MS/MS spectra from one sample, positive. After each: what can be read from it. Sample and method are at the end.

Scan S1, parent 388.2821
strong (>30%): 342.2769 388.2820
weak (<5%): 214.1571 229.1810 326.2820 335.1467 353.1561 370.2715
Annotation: The ion is C24H38NO3+. Estimated probability 1.00. Retention 343 s.
Peak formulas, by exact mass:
  342.2769 C23H36NO+ loss of CH2O2
  388.2820 precursor

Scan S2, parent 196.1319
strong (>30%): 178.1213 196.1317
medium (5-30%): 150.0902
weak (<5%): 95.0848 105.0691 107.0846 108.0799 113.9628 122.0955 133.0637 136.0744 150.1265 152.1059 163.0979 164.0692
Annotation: The ion is C11H18NO2+. Estimated probability 1.00. Retention 343 s.
Peak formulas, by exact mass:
  150.0902 C9H12NO+ loss of C2H6O
  178.1213 C11H16NO+ loss of H2O
  196.1317 precursor

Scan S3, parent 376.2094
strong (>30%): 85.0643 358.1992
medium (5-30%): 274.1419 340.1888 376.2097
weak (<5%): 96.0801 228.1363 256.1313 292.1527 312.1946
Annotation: The ion is C21H30NO5+. Estimated probability 0.99. Retention 344 s.
Peak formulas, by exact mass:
  85.0643 C5H9O+
  256.1313 C16H18NO2+
  274.1419 C16H20NO3+
  340.1888 C21H26NO3+ loss of 2 H2O
  358.1992 C21H28NO4+ loss of H2O
  376.2097 precursor

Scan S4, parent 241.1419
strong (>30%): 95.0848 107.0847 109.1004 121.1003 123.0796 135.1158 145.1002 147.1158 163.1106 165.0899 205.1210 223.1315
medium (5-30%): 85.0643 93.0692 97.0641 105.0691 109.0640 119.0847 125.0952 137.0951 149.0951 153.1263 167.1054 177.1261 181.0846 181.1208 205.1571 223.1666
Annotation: The ion is C13H21O4+. Estimated probability 0.99. Retention 345 s.
Peak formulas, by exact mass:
  85.0643 C5H9O+
  93.0692 C7H9+
  95.0848 C7H11+
  97.0641 C6H9O+
  105.0691 C8H9+
  107.0847 C8H11+
  109.0640 C7H9O+
  109.1004 C8H13+
  119.0847 C9H11+
  121.1003 C9H13+
  123.0796 C8H11O+
  125.0952 C8H13O+
  135.1158 C10H15+
  137.0951 C9H13O+
  145.1002 C11H13+ loss of C2H8O4
  147.1158 C11H15+ loss of C2H6O4
  149.0951 C10H13O+ loss of C3H8O3
  153.1263 C10H17O+ loss of C3H4O3
  163.1106 C11H15O+ loss of C2H6O3
  165.0899 C10H13O2+ loss of C3H8O2
  167.1054 C10H15O2+ loss of C3H6O2
  177.1261 C12H17O+ loss of CH2O2 + H2O
  181.0846 C10H13O3+ loss of C3H8O
  181.1208 C11H17O2+ loss of C2H4O2
  205.1210 C13H17O2+ loss of 2 H2O
  223.1315 C13H19O3+ loss of H2O

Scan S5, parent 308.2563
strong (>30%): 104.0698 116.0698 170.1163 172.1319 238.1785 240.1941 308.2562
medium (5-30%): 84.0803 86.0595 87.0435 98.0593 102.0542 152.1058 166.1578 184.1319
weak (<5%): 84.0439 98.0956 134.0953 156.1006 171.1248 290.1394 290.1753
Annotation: The ion is C19H34NO2+. Estimated probability 1.00. Retention 346 s.
Peak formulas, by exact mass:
  84.0803 C5H10N+
  86.0595 C4H8NO+
  87.0435 C4H7O2+
  98.0593 C5H8NO+
  102.0542 C4H8NO2+
  104.0698 C4H10NO2+
  116.0698 C5H10NO2+
  152.1058 C9H14NO+
  166.1578 C11H20N+
  170.1163 C9H16NO2+
  172.1319 C9H18NO2+
  184.1319 C10H18NO2+
  238.1785 C14H24NO2+ loss of C5H10
  240.1941 C14H26NO2+ loss of C5H8
  308.2562 precursor

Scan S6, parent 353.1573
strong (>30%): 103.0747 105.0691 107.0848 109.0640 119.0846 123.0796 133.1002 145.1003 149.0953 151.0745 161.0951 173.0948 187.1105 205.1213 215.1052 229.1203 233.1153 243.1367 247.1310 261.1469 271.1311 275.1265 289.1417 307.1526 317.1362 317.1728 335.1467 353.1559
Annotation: Ion C18H25O7+, likely [M+H]+ of C18H24O7; structure open. Estimated probability 0.95. Retention 347 s.
Peak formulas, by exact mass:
  103.0747 C5H11O2+
  105.0691 C8H9+
  107.0848 C8H11+
  109.0640 C7H9O+
  119.0846 C9H11+
  123.0796 C8H11O+
  133.1002 C10H13+
  145.1003 C11H13+
  149.0953 C10H13O+
  151.0745 C9H11O2+
  161.0951 C11H13O+
  173.0948 C12H13O+
  187.1105 C13H15O+
  205.1213 C13H17O2+
  215.1052 C14H15O2+
  229.1203 C15H17O2+
  233.1153 C14H17O3+
  243.1367 C16H19O2+
  247.1310 C15H19O3+
  261.1469 C16H21O3+ loss of C2H4O4
  271.1311 C17H19O3+ loss of CH6O4
  275.1265 C16H19O4+ loss of C2H6O3
  289.1417 C17H21O4+ loss of CH2O2 + H2O
  307.1526 C17H23O5+ loss of CH2O2
  317.1362 C18H21O5+ loss of 2 H2O
  335.1467 C18H23O6+ loss of H2O
  353.1559 precursor

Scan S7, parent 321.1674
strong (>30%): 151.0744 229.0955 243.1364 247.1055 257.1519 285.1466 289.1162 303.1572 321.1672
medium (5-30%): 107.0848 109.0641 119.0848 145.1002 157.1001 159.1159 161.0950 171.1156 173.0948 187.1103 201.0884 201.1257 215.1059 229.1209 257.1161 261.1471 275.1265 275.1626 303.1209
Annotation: The ion is C18H25O5+. Estimated probability 1.00. Retention 349 s.
Peak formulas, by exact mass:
  107.0848 C8H11+
  109.0641 C7H9O+
  119.0848 C9H11+
  145.1002 C11H13+
  151.0744 C9H11O2+
  157.1001 C12H13+
  159.1159 C12H15+
  161.0950 C11H13O+
  171.1156 C13H15+
  173.0948 C12H13O+
  187.1103 C13H15O+
  201.1257 C14H17O+
  215.1059 C14H15O2+
  229.1209 C15H17O2+ loss of C3H8O3
  243.1364 C16H19O2+ loss of C2H6O3
  257.1161 C16H17O3+ loss of C2H8O2
  257.1519 C17H21O2+ loss of CH2O2 + H2O
  261.1471 C16H21O3+ loss of C2H4O2
  275.1265 C16H19O4+ loss of C2H6O
  275.1626 C17H23O3+ loss of CH2O2
  285.1466 C18H21O3+ loss of 2 H2O
  303.1572 C18H23O4+ loss of H2O
  321.1672 precursor

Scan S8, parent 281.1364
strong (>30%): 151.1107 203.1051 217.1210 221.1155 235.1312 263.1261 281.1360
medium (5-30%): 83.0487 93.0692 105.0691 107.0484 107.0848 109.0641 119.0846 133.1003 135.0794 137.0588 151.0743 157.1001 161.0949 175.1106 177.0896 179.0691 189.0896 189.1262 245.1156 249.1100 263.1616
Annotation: Ion C15H21O5+, likely [M+H]+ of C15H20O5; structure open. Estimated probability 0.85. Retention 349 s.
Peak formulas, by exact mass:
  83.0487 C5H7O+
  93.0692 C7H9+
  105.0691 C8H9+
  107.0484 C7H7O+
  107.0848 C8H11+
  109.0641 C7H9O+
  119.0846 C9H11+
  133.1003 C10H13+
  135.0794 C9H11O+
  137.0588 C8H9O2+
  151.0743 C9H11O2+
  151.1107 C10H15O+
  157.1001 C12H13+
  161.0949 C11H13O+
  175.1106 C12H15O+
  177.0896 C11H13O2+
  179.0691 C10H11O3+
  189.0896 C12H13O2+ loss of C3H8O3
  189.1262 C13H17O+ loss of C2H4O4
  203.1051 C13H15O2+ loss of C2H6O3
  217.1210 C14H17O2+ loss of CH2O2 + H2O
  221.1155 C13H17O3+ loss of C2H4O2
  235.1312 C14H19O3+ loss of CH2O2
  245.1156 C15H17O3+ loss of 2 H2O
  249.1100 C14H17O4+ loss of CH4O
  263.1261 C15H19O4+ loss of H2O
  281.1360 precursor
Ranked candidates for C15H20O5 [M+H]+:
  C=C1C(=O)OC2C1CCC(C)C1(CCC(=O)O1)C2(C)O (0.04)
  10alpha-hydroxyeremophil-7(11)-en-2,3:12,8-diolide, CC1=C2CC3(C)C(C)COC(=O)CC3(O)CC2OC1=O (0.04)
  CC12CCC(C(=CC(CC(=O)O)C(=O)O)C1=O)C2(C)C (0.03)
  something else (0.89)

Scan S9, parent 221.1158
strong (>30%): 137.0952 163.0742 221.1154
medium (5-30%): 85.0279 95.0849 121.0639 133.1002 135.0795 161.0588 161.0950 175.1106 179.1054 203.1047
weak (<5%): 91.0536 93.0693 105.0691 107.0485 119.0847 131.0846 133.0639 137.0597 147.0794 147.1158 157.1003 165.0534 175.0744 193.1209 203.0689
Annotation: The ion is C13H17O3+. Estimated probability 1.00. Possibly an in-source product of S8. Retention 349 s.
Peak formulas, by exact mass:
  85.0279 C4H5O2+
  93.0693 C7H9+
  95.0849 C7H11+
  105.0691 C8H9+
  119.0847 C9H11+
  121.0639 C8H9O+
  133.0639 C9H9O+ loss of C4H8O2
  133.1002 C10H13+ loss of C3H4O3
  135.0795 C9H11O+ loss of C4H6O2
  137.0952 C9H13O+ loss of C4H4O2
  161.0588 C10H9O2+ loss of C3H8O
  161.0950 C11H13O+ loss of C2H4O2
  163.0742 C10H11O2+ loss of C3H6O
  175.1106 C12H15O+ loss of CH2O2
  179.1054 C11H15O2+ loss of C2H2O
  203.1047 C13H15O2+ loss of H2O
  221.1154 precursor

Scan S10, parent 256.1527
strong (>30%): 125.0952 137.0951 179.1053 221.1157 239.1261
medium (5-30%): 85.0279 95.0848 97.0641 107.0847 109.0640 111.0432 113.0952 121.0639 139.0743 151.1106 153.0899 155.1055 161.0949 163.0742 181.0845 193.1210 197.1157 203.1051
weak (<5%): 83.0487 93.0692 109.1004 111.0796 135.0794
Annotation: Ion C13H22NO4+, likely [M+NH4]+ of C13H18O4; structure open. Estimated probability 0.99. Retention 351 s.
Peak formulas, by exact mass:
  85.0279 C4H5O2+
  93.0692 C7H9+
  95.0848 C7H11+
  97.0641 C6H9O+
  107.0847 C8H11+
  109.0640 C7H9O+
  111.0432 C6H7O2+
  113.0952 C7H13O+
  121.0639 C8H9O+
  125.0952 C8H13O+
  135.0794 C9H11O+
  137.0951 C9H13O+
  139.0743 C8H11O2+
  151.1106 C10H15O+
  153.0899 C9H13O2+
  155.1055 C9H15O2+
  161.0949 C11H13O+ loss of C2H9NO3
  163.0742 C10H11O2+ loss of C3H11NO2
  179.1053 C11H15O2+ loss of C2H7NO2
  181.0845 C10H13O3+ loss of C3H9NO
  193.1210 C12H17O2+ loss of CH5NO2
  197.1157 C11H17O3+ loss of C2H5NO
  203.1051 C13H15O2+ loss of 2 H2O + NH3
  221.1157 C13H17O3+ loss of H2O + NH3
  239.1261 C13H19O4+ loss of NH3

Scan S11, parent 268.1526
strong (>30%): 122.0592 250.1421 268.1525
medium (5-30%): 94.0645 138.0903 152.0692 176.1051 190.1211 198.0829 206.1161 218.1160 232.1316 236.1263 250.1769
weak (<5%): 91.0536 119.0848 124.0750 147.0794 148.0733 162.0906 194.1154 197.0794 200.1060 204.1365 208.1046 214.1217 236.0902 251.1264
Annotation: Ion C14H22NO4+, likely [M+H]+ of C14H21NO4; structure open. Estimated probability 0.86. Retention 353 s.
Peak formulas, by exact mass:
  94.0645 C6H8N+
  122.0592 C7H8NO+
  124.0750 C7H10NO+
  138.0903 C8H12NO+
  147.0794 C10H11O+
  152.0692 C8H10NO2+
  176.1051 C11H14NO+ loss of C3H8O3
  190.1211 C12H16NO+ loss of C2H6O3
  200.1060 C13H14NO+ loss of CH8O3
  204.1365 C13H18NO+ loss of CH2O2 + H2O
  206.1161 C12H16NO2+ loss of C2H6O2
  218.1160 C13H16NO2+ loss of CH6O2
  232.1316 C14H18NO2+ loss of 2 H2O
  236.1263 C13H18NO3+ loss of CH4O
  250.1421 C14H20NO3+ loss of H2O
  251.1264 C14H19O4+ loss of NH3
  268.1525 precursor

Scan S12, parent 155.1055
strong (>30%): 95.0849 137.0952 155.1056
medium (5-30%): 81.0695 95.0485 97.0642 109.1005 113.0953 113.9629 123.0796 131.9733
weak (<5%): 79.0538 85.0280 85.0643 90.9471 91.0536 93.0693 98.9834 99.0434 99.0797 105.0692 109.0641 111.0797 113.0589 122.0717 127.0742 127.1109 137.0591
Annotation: The ion is C9H15O2+. Likely class: Lactones. Estimated probability 1.00. Retention 353 s.
Peak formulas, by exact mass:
  79.0538 C6H7+ loss of C3H8O2
  81.0695 C6H9+ loss of C3H6O2
  85.0643 C5H9O+ loss of C4H6O
  93.0693 C7H9+ loss of C2H6O2
  95.0485 C6H7O+ loss of C3H8O
  95.0849 C7H11+ loss of C2H4O2
  97.0642 C6H9O+ loss of C3H6O
  109.0641 C7H9O+ loss of C2H6O
  109.1005 C8H13+ loss of CH2O2
  113.0589 C6H9O2+ loss of C3H6
  113.0953 C7H13O+ loss of C2H2O
  123.0796 C8H11O+ loss of CH4O
  127.1109 C8H15O+ loss of CO
  137.0952 C9H13O+ loss of H2O
  155.1056 precursor

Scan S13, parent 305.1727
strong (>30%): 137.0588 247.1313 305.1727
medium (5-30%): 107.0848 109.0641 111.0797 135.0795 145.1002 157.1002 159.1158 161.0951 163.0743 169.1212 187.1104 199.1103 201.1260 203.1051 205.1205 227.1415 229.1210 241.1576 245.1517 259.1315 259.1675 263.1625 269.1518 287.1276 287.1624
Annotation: The ion is C18H25O4+. Estimated probability 0.99. Retention 355 s.
Peak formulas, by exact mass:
  107.0848 C8H11+
  109.0641 C7H9O+
  111.0797 C7H11O+
  135.0795 C9H11O+
  137.0588 C8H9O2+
  145.1002 C11H13+
  157.1002 C12H13+
  159.1158 C12H15+
  161.0951 C11H13O+
  163.0743 C10H11O2+
  169.1212 C10H17O2+
  187.1104 C13H15O+
  199.1103 C14H15O+
  201.1260 C14H17O+
  203.1051 C13H15O2+
  205.1205 C13H17O2+
  227.1415 C16H19O+ loss of C2H6O3
  229.1210 C15H17O2+ loss of C3H8O2
  241.1576 C17H21O+ loss of CH2O2 + H2O
  245.1517 C16H21O2+ loss of C2H4O2
  247.1313 C15H19O3+ loss of C3H6O
  259.1315 C16H19O3+ loss of C2H6O
  259.1675 C17H23O2+ loss of CH2O2
  263.1625 C16H23O3+ loss of C2H2O
  269.1518 C18H21O2+ loss of 2 H2O
  287.1624 C18H23O3+ loss of H2O
  305.1727 precursor

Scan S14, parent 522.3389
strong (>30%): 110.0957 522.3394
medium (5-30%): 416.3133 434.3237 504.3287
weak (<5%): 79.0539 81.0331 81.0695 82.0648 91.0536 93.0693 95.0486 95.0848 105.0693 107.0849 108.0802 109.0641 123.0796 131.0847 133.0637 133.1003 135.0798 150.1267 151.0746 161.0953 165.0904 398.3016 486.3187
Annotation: The ion is C29H48NO7+. Estimated probability 0.99. Retention 355 s.
Peak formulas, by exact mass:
  93.0693 C7H9+
  110.0957 C7H12N+
  416.3133 C26H42NO3+
  434.3237 C26H44NO4+ loss of C3H4O3
  486.3187 C29H44NO5+ loss of 2 H2O
  504.3287 C29H46NO6+ loss of H2O
  522.3394 precursor

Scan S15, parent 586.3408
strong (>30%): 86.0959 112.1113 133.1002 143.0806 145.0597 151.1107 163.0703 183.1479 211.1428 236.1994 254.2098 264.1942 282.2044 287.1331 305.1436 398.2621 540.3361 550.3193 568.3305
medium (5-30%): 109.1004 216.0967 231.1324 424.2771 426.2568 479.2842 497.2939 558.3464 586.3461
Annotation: Ion C27H48N5O9+, likely [M+H]+ of C27H47N5O9; structure open. Estimated probability 0.99. Retention 355 s.
Peak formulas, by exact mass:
  86.0959 C5H12N+
  109.1004 C8H13+
  112.1113 C7H14N+
  133.1002 C10H13+
  143.0806 C6H11N2O2+
  145.0597 C5H9N2O3+
  151.1107 C10H15O+
  163.0703 C5H11N2O4+
  183.1479 C10H19N2O+
  211.1428 C11H19N2O2+
  216.0967 C8H14N3O4+
  231.1324 C10H19N2O4+
  236.1994 C15H26NO+
  254.2098 C15H28NO2+
  264.1942 C16H26NO2+
  282.2044 C16H28NO3+
  287.1331 C11H19N4O5+
  305.1436 C11H21N4O6+
  398.2621 C20H36N3O5+
  424.2771 C22H38N3O5+
  426.2568 C21H36N3O6+
  479.2842 C24H39N4O6+
  497.2939 C24H41N4O7+ loss of C3H7NO2
  540.3361 C26H46N5O7+ loss of CH2O2
  550.3193 C27H44N5O7+ loss of 2 H2O
  558.3464 C26H48N5O8+ loss of CO
  568.3305 C27H46N5O8+ loss of H2O
  586.3461 precursor

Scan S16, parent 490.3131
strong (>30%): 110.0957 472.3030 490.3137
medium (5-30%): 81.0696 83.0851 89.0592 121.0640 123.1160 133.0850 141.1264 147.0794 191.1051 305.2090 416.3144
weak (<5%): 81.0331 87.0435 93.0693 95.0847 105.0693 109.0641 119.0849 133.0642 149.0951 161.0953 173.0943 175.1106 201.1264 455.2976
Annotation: Ion formula probably C28H44NO6+. Estimated probability 0.84. Retention 356 s.
Peak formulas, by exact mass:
  81.0696 C6H9+
  83.0851 C6H11+
  93.0693 C7H9+
  109.0641 C7H9O+
  110.0957 C7H12N+
  121.0640 C8H9O+
  123.1160 C9H15+
  141.1264 C9H17O+
  147.0794 C10H11O+
  173.0943 C12H13O+
  191.1051 C12H15O2+
  305.2090 C19H29O3+
  416.3144 C26H42NO3+ loss of C2H2O3
  472.3030 C28H42NO5+ loss of H2O
  490.3137 precursor

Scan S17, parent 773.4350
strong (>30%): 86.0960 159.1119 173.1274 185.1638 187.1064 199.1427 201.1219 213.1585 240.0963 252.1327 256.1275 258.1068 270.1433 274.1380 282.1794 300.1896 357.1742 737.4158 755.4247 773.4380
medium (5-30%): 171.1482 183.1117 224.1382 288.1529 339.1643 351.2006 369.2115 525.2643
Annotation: Ion C34H61N8O12+, likely [M+H]+ of C34H60N8O12; structure open. Likely class: Carboxylic acids and derivatives. Estimated probability 0.99. Retention 357 s.
Peak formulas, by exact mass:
  86.0960 C5H12N+
  159.1119 C7H15N2O2+
  171.1482 C9H19N2O+
  173.1274 C8H17N2O2+
  183.1117 C9H15N2O2+
  185.1638 C10H21N2O+
  187.1064 C8H15N2O3+
  199.1427 C10H19N2O2+
  201.1219 C9H17N2O3+
  213.1585 C11H21N2O2+
  224.1382 C11H18N3O2+
  240.0963 C10H14N3O4+
  252.1327 C12H18N3O3+
  256.1275 C11H18N3O4+
  258.1068 C10H16N3O5+
  270.1433 C12H20N3O4+
  274.1380 C11H20N3O5+
  282.1794 C14H24N3O3+
  288.1529 C12H22N3O5+
  300.1896 C14H26N3O4+
  737.4158 C34H57N8O10+ loss of 2 H2O
  755.4247 C34H59N8O11+ loss of H2O
  773.4380 precursor

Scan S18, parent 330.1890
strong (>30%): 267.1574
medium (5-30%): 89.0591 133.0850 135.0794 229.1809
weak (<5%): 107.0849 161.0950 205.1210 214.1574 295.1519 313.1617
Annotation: The ion is C16H28NO6+. Estimated probability 0.99. Retention 357 s.
Peak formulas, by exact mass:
  89.0591 C4H9O2+
  133.0850 C6H13O3+
  135.0794 C9H11O+
  161.0950 C11H13O+
  267.1574 C15H23O4+ loss of CH5NO2

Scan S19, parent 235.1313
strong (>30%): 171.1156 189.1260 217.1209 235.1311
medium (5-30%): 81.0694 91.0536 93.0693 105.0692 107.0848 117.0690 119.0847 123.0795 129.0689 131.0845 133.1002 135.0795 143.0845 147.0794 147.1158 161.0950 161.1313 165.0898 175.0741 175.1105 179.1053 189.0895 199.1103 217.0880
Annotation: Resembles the [M+H]+ spectrum of Damsin (C=C1C(=O)OC2C1CCC(C)C1CCC(=O)C12C, m/z 249.1485); the precursor differs by -CH2. So [M+H]+ of C14H18O3. Likely change: one CH2 fewer (demethylated form or lower homolog). The formula is firmer than the structure. Retention 359 s.
Peak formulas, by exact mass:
  81.0694 C6H9+
  91.0536 C7H7+
  93.0693 C7H9+
  105.0692 C8H9+
  107.0848 C8H11+
  117.0690 C9H9+
  119.0847 C9H11+
  123.0795 C8H11O+
  129.0689 C10H9+
  131.0845 C10H11+
  133.1002 C10H13+
  135.0795 C9H11O+
  143.0845 C11H11+ loss of C3H8O3
  147.0794 C10H11O+ loss of C4H8O2
  147.1158 C11H15+ loss of C3H4O3
  161.0950 C11H13O+ loss of C3H6O2
  161.1313 C12H17+ loss of C2H2O3
  171.1156 C13H15+ loss of CH2O2 + H2O
  175.0741 C11H11O2+ loss of C3H8O
  175.1105 C12H15O+ loss of C2H4O2
  189.0895 C12H13O2+ loss of C2H6O
  189.1260 C13H17O+ loss of CH2O2
  199.1103 C14H15O+ loss of 2 H2O
  217.1209 C14H17O2+ loss of H2O
  235.1311 precursor

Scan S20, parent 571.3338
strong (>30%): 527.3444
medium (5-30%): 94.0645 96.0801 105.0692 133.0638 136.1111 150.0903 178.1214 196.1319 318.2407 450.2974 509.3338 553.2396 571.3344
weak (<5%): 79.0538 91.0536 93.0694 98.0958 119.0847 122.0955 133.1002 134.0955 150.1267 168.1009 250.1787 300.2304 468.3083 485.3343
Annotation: Ion C32H47N2O7+, likely [M+H]+ of C32H46N2O7; structure open. Estimated probability 0.90. Retention 359 s.
Peak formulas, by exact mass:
  94.0645 C6H8N+
  96.0801 C6H10N+
  105.0692 C8H9+
  133.0638 C9H9O+
  133.1002 C10H13+
  134.0955 C9H12N+
  136.1111 C9H14N+
  150.0903 C9H12NO+
  150.1267 C10H16N+
  168.1009 C9H14NO2+
  178.1214 C11H16NO+
  196.1319 C11H18NO2+
  318.2407 C20H32NO2+
  450.2974 C29H40NO3+
  509.3338 C31H45N2O4+ loss of CH2O3
  527.3444 C31H47N2O5+ loss of CO2
  571.3344 precursor

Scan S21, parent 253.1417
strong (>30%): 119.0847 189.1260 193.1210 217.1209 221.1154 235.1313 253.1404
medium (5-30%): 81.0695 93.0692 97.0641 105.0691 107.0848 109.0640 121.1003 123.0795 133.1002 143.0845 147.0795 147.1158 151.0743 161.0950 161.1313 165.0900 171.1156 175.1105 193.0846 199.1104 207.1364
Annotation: Ion C14H21O4+, likely [M+H]+ of C14H20O4; structure open. Estimated probability 0.84. Retention 360 s.
Peak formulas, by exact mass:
  81.0695 C6H9+
  93.0692 C7H9+
  97.0641 C6H9O+
  105.0691 C8H9+
  107.0848 C8H11+
  109.0640 C7H9O+
  119.0847 C9H11+
  121.1003 C9H13+
  123.0795 C8H11O+
  133.1002 C10H13+
  143.0845 C11H11+
  147.0795 C10H11O+
  147.1158 C11H15+
  151.0743 C9H11O2+
  161.0950 C11H13O+ loss of C3H8O3
  161.1313 C12H17+ loss of C2H4O4
  165.0900 C10H13O2+ loss of C4H8O2
  171.1156 C13H15+ loss of CH6O4
  175.1105 C12H15O+ loss of C2H6O3
  189.1260 C13H17O+ loss of CH2O2 + H2O
  193.0846 C11H13O3+ loss of C3H8O
  193.1210 C12H17O2+ loss of C2H4O2
  199.1104 C14H15O+ loss of 3 H2O
  207.1364 C13H19O2+ loss of CH2O2
  217.1209 C14H17O2+ loss of 2 H2O
  221.1154 C13H17O3+ loss of CH4O
  235.1313 C14H19O3+ loss of H2O
  253.1404 precursor
Ranked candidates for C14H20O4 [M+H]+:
  CC1=COC2OC3(C)CCC4CCCC1C42OO3 (0.09)
  CC1CCC2CC(=O)OC3OC4(C)CCC1C23O4 (0.08)
  something else (0.83)

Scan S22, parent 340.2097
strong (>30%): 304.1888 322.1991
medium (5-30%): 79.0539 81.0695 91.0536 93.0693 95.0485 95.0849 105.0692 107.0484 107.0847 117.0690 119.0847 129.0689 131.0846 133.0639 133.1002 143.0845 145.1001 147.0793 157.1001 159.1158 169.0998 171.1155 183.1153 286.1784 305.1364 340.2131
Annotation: The ion is C18H30NO5+. Estimated probability 1.00. Retention 361 s.
Peak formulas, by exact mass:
  79.0539 C6H7+
  81.0695 C6H9+
  91.0536 C7H7+
  93.0693 C7H9+
  95.0485 C6H7O+
  95.0849 C7H11+
  105.0692 C8H9+
  107.0484 C7H7O+
  107.0847 C8H11+
  117.0690 C9H9+
  119.0847 C9H11+
  129.0689 C10H9+
  131.0846 C10H11+
  133.0639 C9H9O+
  133.1002 C10H13+
  143.0845 C11H11+
  145.1001 C11H13+
  147.0793 C10H11O+
  157.1001 C12H13+
  159.1158 C12H15+
  169.0998 C13H13+
  171.1155 C13H15+
  183.1153 C14H15+
  286.1784 C18H24NO2+ loss of 3 H2O
  304.1888 C18H26NO3+ loss of 2 H2O
  322.1991 C18H28NO4+ loss of H2O
  340.2131 precursor

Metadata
Source given for the study: environmental samples
Mass spectrometer: Q Exactive
Preparation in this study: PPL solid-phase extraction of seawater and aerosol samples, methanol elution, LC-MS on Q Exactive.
Time: bloom 3
Extract: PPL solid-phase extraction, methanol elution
Material: seawater dissolved organic matter
Title: IIN - MART2018 Sea Spray Aerosol
Accession: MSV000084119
